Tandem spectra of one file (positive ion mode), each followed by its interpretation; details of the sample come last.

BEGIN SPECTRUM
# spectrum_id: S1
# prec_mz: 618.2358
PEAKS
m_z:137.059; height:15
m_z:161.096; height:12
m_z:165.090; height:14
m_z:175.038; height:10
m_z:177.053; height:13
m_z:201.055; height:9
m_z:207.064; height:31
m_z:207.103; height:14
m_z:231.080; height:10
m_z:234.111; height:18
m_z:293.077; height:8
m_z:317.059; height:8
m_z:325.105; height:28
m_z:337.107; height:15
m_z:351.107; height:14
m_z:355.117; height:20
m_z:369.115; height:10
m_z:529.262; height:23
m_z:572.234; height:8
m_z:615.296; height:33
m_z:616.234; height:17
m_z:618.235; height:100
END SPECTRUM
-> Unassigned. Retention time: 190 s.

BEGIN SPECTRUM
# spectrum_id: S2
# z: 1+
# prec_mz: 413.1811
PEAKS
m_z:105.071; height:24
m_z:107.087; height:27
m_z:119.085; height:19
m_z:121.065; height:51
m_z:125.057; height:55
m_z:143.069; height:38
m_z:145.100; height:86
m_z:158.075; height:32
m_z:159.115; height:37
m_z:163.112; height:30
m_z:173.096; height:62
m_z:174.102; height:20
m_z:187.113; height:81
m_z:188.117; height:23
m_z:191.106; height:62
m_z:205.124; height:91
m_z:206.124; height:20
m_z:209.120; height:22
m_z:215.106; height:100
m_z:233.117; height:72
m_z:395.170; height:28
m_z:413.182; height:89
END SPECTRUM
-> Ion formula C20H29O9+; adduct and structure open. Confidence 1.00. Retention time: 209 s.
Peak formulas, by exact mass: 105.071: C8H9+; 119.085: C9H11+; 121.065: C8H9O+; 143.069: C7H11O3+; 145.100: C11H13+; 159.115: C12H15+; 173.096: C12H13O+; 174.102: C12H14O+•; 191.106: C12H15O2+; 215.106: C14H15O2+; 233.117: C14H17O3+; 395.170: C20H27O8+; 413.182: precursor

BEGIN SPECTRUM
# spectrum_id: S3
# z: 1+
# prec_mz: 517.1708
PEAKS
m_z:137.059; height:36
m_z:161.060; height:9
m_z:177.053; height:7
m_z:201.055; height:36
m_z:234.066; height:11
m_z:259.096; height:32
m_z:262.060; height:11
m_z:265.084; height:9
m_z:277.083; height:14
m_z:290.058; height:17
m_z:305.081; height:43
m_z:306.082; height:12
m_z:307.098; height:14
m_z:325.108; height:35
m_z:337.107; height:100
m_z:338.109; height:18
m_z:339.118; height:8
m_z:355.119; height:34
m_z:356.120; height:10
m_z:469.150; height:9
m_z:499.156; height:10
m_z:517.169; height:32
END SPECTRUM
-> Ion formula C26H29O11+; adduct and structure open. Confidence 0.99. Retention time: 211 s.
Peak formulas, by exact mass: 137.059: C8H9O2+; 161.060: C10H9O2+; 177.053: C10H9O3+; 201.055: C12H9O3+; 234.066: C16H10O2+•; 259.096: C15H15O4+; 262.060: C17H10O3+•; 265.084: C17H13O3+; 277.083: C18H13O3+; 290.058: C18H10O4+•; 305.081: C19H13O4+; 325.108: C19H17O5+; 337.107: C20H17O5+; 469.150: C25H25O9+; 499.156: C26H27O10+; 517.169: precursor

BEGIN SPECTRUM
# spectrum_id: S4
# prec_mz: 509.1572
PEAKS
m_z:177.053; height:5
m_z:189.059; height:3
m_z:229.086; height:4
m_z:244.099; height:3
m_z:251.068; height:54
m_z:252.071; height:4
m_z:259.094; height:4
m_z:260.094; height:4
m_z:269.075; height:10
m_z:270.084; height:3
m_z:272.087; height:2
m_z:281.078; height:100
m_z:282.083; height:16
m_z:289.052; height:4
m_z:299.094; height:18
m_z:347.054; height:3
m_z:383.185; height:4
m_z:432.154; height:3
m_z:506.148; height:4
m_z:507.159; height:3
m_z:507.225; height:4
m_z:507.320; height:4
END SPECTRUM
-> Unknown. Retention time: 218 s.

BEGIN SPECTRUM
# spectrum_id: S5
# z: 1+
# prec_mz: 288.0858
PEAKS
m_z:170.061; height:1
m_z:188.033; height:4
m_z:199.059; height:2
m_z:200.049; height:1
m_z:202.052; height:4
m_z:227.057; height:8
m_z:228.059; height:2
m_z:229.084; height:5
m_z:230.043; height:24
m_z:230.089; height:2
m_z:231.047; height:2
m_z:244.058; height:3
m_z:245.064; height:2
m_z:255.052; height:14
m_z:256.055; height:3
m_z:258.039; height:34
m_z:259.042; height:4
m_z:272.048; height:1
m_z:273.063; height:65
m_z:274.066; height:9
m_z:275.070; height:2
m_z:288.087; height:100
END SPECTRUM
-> Likely formula C15H13NO5 ([M+H]+, ion C15H14NO5+). Confidence 1.00. Retention time: 237 s.
Ranked candidates for C15H13NO5 [M+H]+: Citrusinine II, COc1c(O)cc(O)c2c(=O)c3cccc(O)c3n(C)c12 0.24; COc1c(O)cc(OC)c2c(=O)c3cccc(O)c3[nH]c12 (in silico) 0.05; something else 0.71
Peak formulas, by exact mass: 188.033: C10H6NO3+; 227.057: C13H9NO3+•; 229.084: C14H13O3+; 230.043: C12H8NO4+; 255.052: C14H9NO4+•; 258.039: C13H8NO5+; 273.063: C14H11NO5+•; 288.087: precursor

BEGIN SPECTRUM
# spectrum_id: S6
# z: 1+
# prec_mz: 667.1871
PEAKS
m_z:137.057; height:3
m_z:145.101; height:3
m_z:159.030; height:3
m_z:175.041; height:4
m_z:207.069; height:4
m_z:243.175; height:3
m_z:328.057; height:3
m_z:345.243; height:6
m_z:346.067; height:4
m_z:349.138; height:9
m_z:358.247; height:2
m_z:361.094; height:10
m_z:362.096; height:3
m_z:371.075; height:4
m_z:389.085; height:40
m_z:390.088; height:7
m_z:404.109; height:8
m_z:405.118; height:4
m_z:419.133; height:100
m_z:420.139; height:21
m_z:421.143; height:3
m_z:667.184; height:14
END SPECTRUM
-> Likely formula C30H34O17 ([M+H]+, ion C30H35O17+). Likely class: Flavonoids. Confidence 0.95. Retention time: 247 s.
Peak formulas, by exact mass: 361.094: C11H21O13+; 371.075: C19H15O8+; 389.085: C19H17O9+; 419.133: C21H23O9+; 667.184: precursor

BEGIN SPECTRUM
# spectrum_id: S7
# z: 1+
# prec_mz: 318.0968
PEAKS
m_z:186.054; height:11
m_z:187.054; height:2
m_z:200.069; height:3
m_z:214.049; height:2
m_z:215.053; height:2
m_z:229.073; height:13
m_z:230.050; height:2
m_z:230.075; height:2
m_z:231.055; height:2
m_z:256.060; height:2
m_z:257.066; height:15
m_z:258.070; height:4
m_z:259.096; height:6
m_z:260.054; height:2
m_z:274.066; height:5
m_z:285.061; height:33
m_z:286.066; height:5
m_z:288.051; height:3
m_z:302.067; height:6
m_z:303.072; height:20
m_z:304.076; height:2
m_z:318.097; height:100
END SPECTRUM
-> Likely formula C16H15NO6 ([M+H]+, ion C16H16NO6+). Likely class: Quinolines and derivatives. Confidence 0.97. Retention time: 262 s.
Peak formulas, by exact mass: 186.054: C11H8NO2+; 200.069: C12H10NO2+; 214.049: C12H8NO3+; 215.053: C9H11O6+; 229.073: C13H11NO3+•; 256.060: C14H10NO4+; 257.066: C14H11NO4+•; 259.096: C15H15O4+; 260.054: C13H10NO5+; 285.061: C15H11NO5+•; 288.051: C14H10NO6+; 303.072: C15H13NO6+•; 318.097: precursor

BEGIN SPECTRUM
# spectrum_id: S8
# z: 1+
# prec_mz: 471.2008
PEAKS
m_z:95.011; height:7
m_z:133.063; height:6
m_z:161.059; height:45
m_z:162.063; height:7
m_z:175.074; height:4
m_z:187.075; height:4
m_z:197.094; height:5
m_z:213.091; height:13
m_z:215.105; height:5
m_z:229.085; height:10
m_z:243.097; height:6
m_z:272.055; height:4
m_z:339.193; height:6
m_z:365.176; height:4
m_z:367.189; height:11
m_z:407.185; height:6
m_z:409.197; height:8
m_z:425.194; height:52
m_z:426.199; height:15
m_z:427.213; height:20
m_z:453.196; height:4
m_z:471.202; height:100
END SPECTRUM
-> Formula C26H30O8, ion [M+H]+. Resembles Limonin (CC1(C)OC2CC(=O)OCC23C1CC(=O)C1(C)C3CCC2(C)C(c3ccoc3)OC(=O)C3OC321) but not peak for peak; possibly an isomer. Retention time: 286 s.
Peak formulas, by exact mass: 161.059: C10H9O2+; 175.074: C11H11O2+; 187.075: C12H11O2+; 197.094: C14H13O+; 213.091: C14H13O2+; 215.105: C14H15O2+; 339.193: C22H27O3+; 367.189: C23H27O4+; 407.185: C25H27O5+; 409.197: C25H29O5+; 425.194: C25H29O6+; 427.213: C25H31O6+; 471.202: precursor

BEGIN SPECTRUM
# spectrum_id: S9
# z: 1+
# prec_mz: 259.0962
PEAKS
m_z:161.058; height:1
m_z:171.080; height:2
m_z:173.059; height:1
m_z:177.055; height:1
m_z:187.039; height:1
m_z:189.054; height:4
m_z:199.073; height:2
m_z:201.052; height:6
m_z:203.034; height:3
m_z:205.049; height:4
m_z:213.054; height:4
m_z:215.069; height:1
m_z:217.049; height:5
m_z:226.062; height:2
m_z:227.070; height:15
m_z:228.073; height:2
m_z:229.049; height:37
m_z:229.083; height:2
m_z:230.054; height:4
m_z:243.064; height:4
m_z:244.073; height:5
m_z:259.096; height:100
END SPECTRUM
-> Ion formula C15H15O4+; adduct and structure open. Likely class: Coumarins and derivatives. Confidence 1.00. Retention time: 293 s.
Peak formulas, by exact mass: 161.058: C10H9O2+; 171.080: C12H11O+; 189.054: C11H9O3+; 203.034: C11H7O4+; 205.049: C11H9O4+; 213.054: C13H9O3+; 217.049: C12H9O4+; 227.070: C14H11O3+; 229.049: C13H9O4+; 243.064: C14H11O4+; 244.073: C14H12O4+•; 259.096: precursor

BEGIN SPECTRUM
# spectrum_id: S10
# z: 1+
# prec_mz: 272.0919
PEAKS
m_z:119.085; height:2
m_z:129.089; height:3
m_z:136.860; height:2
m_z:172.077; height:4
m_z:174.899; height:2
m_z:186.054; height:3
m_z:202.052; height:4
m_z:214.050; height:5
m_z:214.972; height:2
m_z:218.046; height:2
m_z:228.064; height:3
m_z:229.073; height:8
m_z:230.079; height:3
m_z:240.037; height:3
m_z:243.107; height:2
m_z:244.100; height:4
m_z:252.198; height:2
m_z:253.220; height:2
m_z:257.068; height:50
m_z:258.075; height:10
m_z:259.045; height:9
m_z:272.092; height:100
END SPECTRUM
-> Likely formula C15H13NO4 ([M+H]+, ion C15H14NO4+). Confidence 0.93. Retention time: 305 s.
Ranked candidates for C15H13NO4 [M+H]+: 6,8-dimethoxy-3-methyl-9H-carbazole-1,4-dione, COc1cc(OC)c2[nH]c3c(c2c1)C(=O)C(C)=CC3=O 0.09; 5,7-dimethoxy-3-methyl-9H-carbazole-1,4-dione, COc1cc(OC)c2c3c([nH]c2c1)C(=O)C=C(C)C3=O 0.07; 3,6-dimethoxy-2-methyl-9H-carbazole-1,4-dione, COC1=C(C)C(=O)c2[nH]c3ccc(OC)cc3c2C1=O 0.04; 8-hydroxy-3,7-dimethoxy-4-methylindeno[1,2-b]pyridin-5-one, COc1cc2c(cc1O)-c1ncc(OC)c(C)c1C2=O 0.03; something else 0.77
Peak formulas, by exact mass: 186.054: C11H8NO2+; 214.050: C12H8NO3+; 228.064: C13H10NO3+; 229.073: C13H11NO3+•; 230.079: C13H12NO3+; 257.068: C14H11NO4+•; 258.075: C14H12NO4+; 272.092: precursor

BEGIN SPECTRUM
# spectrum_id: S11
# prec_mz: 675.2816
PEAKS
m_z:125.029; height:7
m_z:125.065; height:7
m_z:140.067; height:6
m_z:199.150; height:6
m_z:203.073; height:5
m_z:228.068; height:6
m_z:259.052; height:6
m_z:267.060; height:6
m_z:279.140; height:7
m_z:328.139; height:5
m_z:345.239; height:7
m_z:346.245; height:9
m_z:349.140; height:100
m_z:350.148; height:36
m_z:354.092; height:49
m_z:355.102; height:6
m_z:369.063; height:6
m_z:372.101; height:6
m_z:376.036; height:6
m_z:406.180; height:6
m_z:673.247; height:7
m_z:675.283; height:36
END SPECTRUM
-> No confident match or formula. Retention time: 305 s.

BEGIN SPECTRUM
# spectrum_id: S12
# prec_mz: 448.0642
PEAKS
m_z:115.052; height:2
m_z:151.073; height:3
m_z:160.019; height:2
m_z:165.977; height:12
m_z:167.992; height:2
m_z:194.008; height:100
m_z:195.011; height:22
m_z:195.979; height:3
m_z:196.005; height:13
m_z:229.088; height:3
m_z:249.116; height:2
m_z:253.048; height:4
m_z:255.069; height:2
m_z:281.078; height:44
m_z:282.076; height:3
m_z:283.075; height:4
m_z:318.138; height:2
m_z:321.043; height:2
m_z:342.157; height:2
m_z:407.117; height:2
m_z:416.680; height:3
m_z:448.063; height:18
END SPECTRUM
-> No confident match or formula. Retention time: 307 s.

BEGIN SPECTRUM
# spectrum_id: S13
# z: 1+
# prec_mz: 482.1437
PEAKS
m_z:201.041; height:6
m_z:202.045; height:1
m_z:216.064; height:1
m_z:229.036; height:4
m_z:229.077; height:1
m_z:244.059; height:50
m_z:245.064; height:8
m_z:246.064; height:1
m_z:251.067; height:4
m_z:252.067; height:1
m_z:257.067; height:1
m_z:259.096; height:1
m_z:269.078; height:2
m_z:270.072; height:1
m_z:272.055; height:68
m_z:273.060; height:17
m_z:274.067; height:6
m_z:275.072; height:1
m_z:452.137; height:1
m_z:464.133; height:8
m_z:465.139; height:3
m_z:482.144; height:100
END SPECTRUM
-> Likely formula C25H23NO9 ([M+H]+, ion C25H24NO9+). Confidence 0.96. Retention time: 312 s.
Peak formulas, by exact mass: 244.059: C13H10NO4+; 272.055: C14H10NO5+; 464.133: C25H22NO8+; 482.144: precursor

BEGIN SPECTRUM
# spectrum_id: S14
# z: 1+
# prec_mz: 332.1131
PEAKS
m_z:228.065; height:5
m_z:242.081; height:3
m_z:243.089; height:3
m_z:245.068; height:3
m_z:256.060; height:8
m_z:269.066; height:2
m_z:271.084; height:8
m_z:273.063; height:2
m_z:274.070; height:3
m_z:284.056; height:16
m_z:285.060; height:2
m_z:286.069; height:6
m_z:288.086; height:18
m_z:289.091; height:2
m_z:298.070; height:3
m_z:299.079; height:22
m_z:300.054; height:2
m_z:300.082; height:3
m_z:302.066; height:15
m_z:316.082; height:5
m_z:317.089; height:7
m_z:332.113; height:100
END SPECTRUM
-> Likely formula C17H17NO6 ([M+H]+, ion C17H18NO6+). Confidence 0.99. Retention time: 325 s.
Peak formulas, by exact mass: 228.065: C13H10NO3+; 242.081: C14H12NO3+; 243.089: C14H13NO3+•; 245.068: C13H11NO4+•; 256.060: C14H10NO4+; 271.084: C15H13NO4+•; 274.070: C14H12NO5+; 284.056: C15H10NO5+; 286.069: C15H12NO5+; 288.086: C15H14NO5+; 298.070: C16H12NO5+; 299.079: C16H13NO5+•; 302.066: C15H12NO6+; 316.082: C16H14NO6+; 317.089: C16H15NO6+•; 332.113: precursor

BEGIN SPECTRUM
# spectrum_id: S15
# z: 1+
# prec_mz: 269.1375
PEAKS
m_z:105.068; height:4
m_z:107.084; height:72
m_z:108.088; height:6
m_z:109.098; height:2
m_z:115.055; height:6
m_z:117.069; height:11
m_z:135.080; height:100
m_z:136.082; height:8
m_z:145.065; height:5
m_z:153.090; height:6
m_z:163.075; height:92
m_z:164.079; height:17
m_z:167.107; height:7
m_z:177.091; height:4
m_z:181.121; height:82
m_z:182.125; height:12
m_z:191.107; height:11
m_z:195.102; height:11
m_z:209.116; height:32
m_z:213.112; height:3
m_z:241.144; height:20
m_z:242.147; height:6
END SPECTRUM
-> Ion formula C14H21O5+; adduct and structure open. Confidence 1.00. Retention time: 333 s.
Peak formulas, by exact mass: 107.084: C8H11+; 117.069: C9H9+; 135.080: C9H11O+; 145.065: C10H9O+; 153.090: C9H13O2+; 163.075: C10H11O2+; 167.107: C10H15O2+; 181.121: C11H17O2+; 191.107: C12H15O2+; 195.102: C11H15O3+; 209.116: C12H17O3+; 241.144: C13H21O4+

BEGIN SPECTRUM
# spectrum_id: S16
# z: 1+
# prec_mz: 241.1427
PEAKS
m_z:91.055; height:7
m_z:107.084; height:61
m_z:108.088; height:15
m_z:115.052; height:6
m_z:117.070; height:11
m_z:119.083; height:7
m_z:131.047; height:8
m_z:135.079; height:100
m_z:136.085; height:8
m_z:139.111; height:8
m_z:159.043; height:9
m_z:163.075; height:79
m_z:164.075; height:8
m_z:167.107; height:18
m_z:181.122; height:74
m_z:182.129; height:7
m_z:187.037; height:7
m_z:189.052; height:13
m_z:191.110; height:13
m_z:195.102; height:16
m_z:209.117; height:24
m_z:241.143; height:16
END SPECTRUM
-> Likely formula C13H20O4 ([M+H]+, ion C13H21O4+). Confidence 0.93. Retention time: 333 s.
Peak formulas, by exact mass: 91.055: C7H7+; 107.084: C8H11+; 117.070: C9H9+; 135.079: C9H11O+; 139.111: C9H15O+; 163.075: C10H11O2+; 181.122: C11H17O2+; 209.117: C12H17O3+; 241.143: precursor

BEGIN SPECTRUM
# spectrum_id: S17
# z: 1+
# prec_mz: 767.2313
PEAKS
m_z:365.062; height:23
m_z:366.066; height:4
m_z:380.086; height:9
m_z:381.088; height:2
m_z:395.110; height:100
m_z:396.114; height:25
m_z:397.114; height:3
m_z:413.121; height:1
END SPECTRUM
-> Ion formula C40H40NaO14+; adduct and structure open. Confidence 1.00. Retention time: 339 s.

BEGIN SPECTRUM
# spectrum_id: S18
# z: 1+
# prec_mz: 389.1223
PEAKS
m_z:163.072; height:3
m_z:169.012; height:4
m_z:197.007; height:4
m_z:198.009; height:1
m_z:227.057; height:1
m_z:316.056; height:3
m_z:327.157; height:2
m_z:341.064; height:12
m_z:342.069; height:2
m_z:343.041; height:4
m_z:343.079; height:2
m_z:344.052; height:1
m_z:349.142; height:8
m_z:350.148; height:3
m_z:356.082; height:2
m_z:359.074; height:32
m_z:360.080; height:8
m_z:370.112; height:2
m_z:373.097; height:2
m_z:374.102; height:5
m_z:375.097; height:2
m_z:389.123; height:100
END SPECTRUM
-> [M+H]+ of C20H20O8: 5-Demethylnobiletin, COc1ccc(-c2cc(=O)c3c(O)c(OC)c(OC)c(OC)c3o2)cc1OC, or an isomer much like it. Likely class: Flavonoids. Confidence 0.96. Retention time: 356 s.
Ranked candidates for C20H20O8 [M+H]+: 5-Demethylnobiletin, COc1ccc(-c2cc(=O)c3c(O)c(OC)c(OC)c(OC)c3o2)cc1OC 0.30; UNII-8YB4C23QVN, COc1ccc(-c2cc(=O)c3c(OC)c(OC)c(O)c(OC)c3o2)cc1OC 0.07; something else 0.63
Peak formulas, by exact mass: 169.012: C7H5O5+; 197.007: C8H5O6+; 341.064: C18H13O7+; 343.079: C18H15O7+; 359.074: C18H15O8+; 389.123: precursor

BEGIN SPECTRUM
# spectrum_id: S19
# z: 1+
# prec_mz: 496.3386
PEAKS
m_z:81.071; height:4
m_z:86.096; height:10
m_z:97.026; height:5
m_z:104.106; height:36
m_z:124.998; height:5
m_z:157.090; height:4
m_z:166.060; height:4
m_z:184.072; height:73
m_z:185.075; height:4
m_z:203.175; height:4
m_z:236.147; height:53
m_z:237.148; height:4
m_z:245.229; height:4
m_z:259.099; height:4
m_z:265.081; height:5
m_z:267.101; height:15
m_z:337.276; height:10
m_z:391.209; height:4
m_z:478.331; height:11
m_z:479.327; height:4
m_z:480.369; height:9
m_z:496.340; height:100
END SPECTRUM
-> Fragments are those of a lysophosphatidylcholine. Mass fits LPC 16:0, C24H50NO7P, as [M+H]+. Retention time: 436 s.
Peak formulas, by exact mass: 86.096: C5H12N+; 104.106: C5H14NO+; 124.998: C2H6O4P+; 184.072: C5H15NO4P+; 265.081: C10H18O6P+; 496.340: precursor

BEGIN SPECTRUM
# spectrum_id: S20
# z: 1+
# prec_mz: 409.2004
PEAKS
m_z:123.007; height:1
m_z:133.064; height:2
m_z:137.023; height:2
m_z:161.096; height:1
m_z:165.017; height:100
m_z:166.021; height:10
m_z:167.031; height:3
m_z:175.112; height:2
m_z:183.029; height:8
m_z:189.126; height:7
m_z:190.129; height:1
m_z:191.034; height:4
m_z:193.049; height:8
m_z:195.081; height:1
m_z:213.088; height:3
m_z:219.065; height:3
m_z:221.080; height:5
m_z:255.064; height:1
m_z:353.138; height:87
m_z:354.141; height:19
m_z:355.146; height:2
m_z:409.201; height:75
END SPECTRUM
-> Likely formula C25H28O5 ([M+H]+, ion C25H29O5+). Confidence 0.96. Retention time: 443 s.
Ranked candidates for C25H28O5 [M+H]+: CC(C)=CCc1cc(C2COc3cc(O)c(CC=C(C)C)c(O)c3C2=O)ccc1O 0.15; Euchrenone a16, CC(C)=CCc1c(O)cc(O)c2c1OC(c1ccc3c(c1)CCC(C)(C)O3)CC2=O 0.07; Euchrestaflavanone A, CC(C)=CCc1cc(C2CC(=O)c3c(O)cc(O)c(CC=C(C)C)c3O2)ccc1O 0.07; something else 0.71
Peak formulas, by exact mass: 165.017: C8H5O4+; 183.029: C8H7O5+; 189.126: C13H17O+; 193.049: C10H9O4+; 221.080: C12H13O4+; 353.138: C21H21O5+; 409.201: precursor

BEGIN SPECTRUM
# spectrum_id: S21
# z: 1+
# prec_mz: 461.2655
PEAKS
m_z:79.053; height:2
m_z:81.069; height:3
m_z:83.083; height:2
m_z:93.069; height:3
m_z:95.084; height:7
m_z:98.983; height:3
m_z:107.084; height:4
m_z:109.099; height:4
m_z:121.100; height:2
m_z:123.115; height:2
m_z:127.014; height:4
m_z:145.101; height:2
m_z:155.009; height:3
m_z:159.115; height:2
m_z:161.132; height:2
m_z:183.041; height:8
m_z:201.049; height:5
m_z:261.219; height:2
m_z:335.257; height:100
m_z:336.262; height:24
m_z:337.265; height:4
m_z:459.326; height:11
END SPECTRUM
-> Likely formula C23H41O7P ([M+H]+, ion C23H42O7P+). Confidence 0.99. Retention time: 445 s.
Ranked candidates for C23H41O7P [M+H]+: CCC=CCC=CCC=CCCCCCCCC(=O)OCC(O)COP(=O)(O)OCC 0.44; CCC=CCC=CCC=CCCCCCCCC(=O)OC(CO)COP(=O)(O)OCC (in silico) 0.04; something else 0.52
Peak formulas, by exact mass: 95.084: C7H11+; 107.084: C8H11+; 127.014: C2H8O4P+; 183.041: C5H12O5P+; 335.257: C21H35O3+

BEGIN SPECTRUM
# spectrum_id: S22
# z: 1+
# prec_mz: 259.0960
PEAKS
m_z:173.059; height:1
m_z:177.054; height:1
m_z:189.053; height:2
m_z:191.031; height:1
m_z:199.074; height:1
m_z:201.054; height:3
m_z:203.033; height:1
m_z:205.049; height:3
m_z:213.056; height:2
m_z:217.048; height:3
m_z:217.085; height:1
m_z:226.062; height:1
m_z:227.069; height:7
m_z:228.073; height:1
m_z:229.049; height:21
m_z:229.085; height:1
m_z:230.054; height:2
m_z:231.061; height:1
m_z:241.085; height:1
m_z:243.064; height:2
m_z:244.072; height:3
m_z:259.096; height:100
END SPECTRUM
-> Ion formula C15H15O4+; adduct and structure open. Likely class: Coumarins and derivatives. Confidence 1.00. Retention time: 460 s.
Peak formulas, by exact mass: 173.059: C11H9O2+; 177.054: C10H9O3+; 189.053: C11H9O3+; 199.074: C13H11O2+; 201.054: C12H9O3+; 203.033: C11H7O4+; 205.049: C11H9O4+; 217.048: C12H9O4+; 217.085: C13H13O3+; 227.069: C14H11O3+; 229.049: C13H9O4+; 229.085: C14H13O3+; 243.064: C14H11O4+; 244.072: C14H12O4+•; 259.096: precursor

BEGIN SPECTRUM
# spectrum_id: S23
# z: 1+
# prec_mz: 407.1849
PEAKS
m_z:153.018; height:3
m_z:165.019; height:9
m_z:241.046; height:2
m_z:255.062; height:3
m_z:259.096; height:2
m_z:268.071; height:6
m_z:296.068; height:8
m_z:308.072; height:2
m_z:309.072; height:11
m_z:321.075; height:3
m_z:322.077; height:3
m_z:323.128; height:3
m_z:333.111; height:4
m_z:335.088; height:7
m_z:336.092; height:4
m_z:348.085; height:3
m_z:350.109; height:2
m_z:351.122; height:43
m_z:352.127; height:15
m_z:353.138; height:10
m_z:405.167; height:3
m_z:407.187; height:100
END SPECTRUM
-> Likely formula C25H26O5 ([M+H]+, ion C25H27O5+). Confidence 0.92. Retention time: 474 s.
Peak formulas, by exact mass: 153.018: C7H5O4+; 165.019: C8H5O4+; 255.062: C15H11O4+; 259.096: C15H15O4+; 268.071: C16H12O4+•; 296.068: C17H12O5+•; 309.072: C18H13O5+; 321.075: C19H13O5+; 323.128: C20H19O4+; 333.111: C21H17O4+; 335.088: C20H15O5+; 351.122: C21H19O5+; 353.138: C21H21O5+; 407.187: precursor

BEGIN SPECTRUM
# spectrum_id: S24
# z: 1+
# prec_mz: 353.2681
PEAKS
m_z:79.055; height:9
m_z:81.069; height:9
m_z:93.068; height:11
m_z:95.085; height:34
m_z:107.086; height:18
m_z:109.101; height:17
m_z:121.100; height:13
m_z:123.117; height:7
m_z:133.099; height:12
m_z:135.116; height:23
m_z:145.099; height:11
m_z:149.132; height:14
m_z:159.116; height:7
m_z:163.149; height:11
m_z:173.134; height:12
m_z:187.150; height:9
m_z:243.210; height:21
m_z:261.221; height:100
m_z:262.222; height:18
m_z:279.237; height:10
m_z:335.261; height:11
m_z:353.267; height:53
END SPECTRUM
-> Likely formula C21H36O4 ([M+H]+, ion C21H37O4+). Confidence 0.99. Retention time: 491 s.
Peak formulas, by exact mass: 79.055: C6H7+; 81.069: C6H9+; 93.068: C7H9+; 95.085: C7H11+; 107.086: C8H11+; 109.101: C8H13+; 121.100: C9H13+; 123.117: C9H15+; 135.116: C10H15+; 145.099: C11H13+; 149.132: C11H17+; 159.116: C12H15+; 243.210: C18H27+; 261.221: C18H29O+; 353.267: precursor

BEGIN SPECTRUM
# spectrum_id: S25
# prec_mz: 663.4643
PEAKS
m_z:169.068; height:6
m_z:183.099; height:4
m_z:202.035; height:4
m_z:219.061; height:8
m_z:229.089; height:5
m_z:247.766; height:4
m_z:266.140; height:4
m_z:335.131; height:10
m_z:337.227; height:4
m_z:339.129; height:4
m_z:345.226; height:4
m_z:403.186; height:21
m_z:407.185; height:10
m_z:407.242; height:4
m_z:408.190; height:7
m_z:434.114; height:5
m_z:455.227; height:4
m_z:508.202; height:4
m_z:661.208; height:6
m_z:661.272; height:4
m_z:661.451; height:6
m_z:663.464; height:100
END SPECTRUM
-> Unknown. Retention time: 508 s.

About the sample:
Organism or sample type: Citrus sinensis
MS platform: maXis 4G
Preparation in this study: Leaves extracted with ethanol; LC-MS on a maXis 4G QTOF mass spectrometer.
Material: leaf
Method: maXis 4G LC-MS
Extract: ethanol
Study: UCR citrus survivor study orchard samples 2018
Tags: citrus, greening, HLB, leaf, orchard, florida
